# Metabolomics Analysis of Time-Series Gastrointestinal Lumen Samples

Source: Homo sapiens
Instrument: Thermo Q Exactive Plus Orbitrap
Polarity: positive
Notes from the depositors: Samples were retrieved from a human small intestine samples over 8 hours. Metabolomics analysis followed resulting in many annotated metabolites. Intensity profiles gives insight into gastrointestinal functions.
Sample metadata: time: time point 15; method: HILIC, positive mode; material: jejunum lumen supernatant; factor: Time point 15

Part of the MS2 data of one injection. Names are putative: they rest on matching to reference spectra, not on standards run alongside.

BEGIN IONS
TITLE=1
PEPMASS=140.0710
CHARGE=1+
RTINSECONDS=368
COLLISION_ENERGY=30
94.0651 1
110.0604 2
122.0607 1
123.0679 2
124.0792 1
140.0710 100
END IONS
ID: C7H10NO2+; most likely C7H9NO2 as [M+H]+. No structure assigned. Likely class: Pyridines and derivatives.
Peaks:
140.0710: C7H10NO2+ precursor
123.0679: C7H9NO+•
122.0607: C7H8NO+
110.0604: C6H8NO+
94.0651: C6H8N+

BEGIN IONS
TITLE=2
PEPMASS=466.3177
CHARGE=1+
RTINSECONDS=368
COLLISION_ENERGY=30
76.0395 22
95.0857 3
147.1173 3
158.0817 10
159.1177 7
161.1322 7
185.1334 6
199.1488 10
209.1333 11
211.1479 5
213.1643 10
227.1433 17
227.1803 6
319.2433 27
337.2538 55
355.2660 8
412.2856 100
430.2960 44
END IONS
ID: Level 2: glycocholic acid | C26H43NO6 | [M+H]+ | CC(CCC(=O)NCC(=O)O)C1CCC2C3C(O)CC4CC(O)CCC4(C)C3CC(O)C12C. Class: Lipids and lipid-like molecules / Steroids and steroid derivatives.
Peaks:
430.2960: C26H40NO4+
412.2856: C26H38NO3+
337.2538: C24H33O+
319.2433: C24H31+
227.1803: C17H23+
227.1433: C16H19O+
213.1643: C16H21+
211.1479: C16H19+
209.1333: C16H17+
199.1488: C15H19+
185.1334: C14H17+
161.1322: C12H17+
159.1177: C12H15+
158.0817: C7H12NO3+ (piece *C(C)CCC(=O)NCC(=O)O)
147.1173: C11H15+
95.0857: C7H11+
76.0395: C2H6NO2+

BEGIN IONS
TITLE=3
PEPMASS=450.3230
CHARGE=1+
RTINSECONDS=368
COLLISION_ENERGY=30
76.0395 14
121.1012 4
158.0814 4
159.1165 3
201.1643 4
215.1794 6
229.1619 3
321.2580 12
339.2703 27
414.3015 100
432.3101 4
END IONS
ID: [M+H]+ of C26H43NO5: Glycoursodeoxycholic acid, CC(CCC(=O)NCC(=O)O)C1CCC2C3C(O)CC4CC(O)CCC4(C)C3CCC12C, or an isomer much like it. Likely class: Steroids and steroid derivatives.
Candidates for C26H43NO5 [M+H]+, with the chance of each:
glycodeoxycholic acid, CC(CCC(=O)NCC(=O)O)C1CCC2C3CCC4CC(O)CCC4(C)C3CC(O)C12C: 0.30
Glycoursodeoxycholic acid, CC(CCC(=O)NCC(=O)O)C1CCC2C3C(O)CC4CC(O)CCC4(C)C3CCC12C: 0.11
not listed: 0.59
Peaks:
414.3015: C26H40NO3+
321.2580: C24H33+
215.1794: C16H23+
201.1643: C15H21+
76.0395: C2H6NO2+
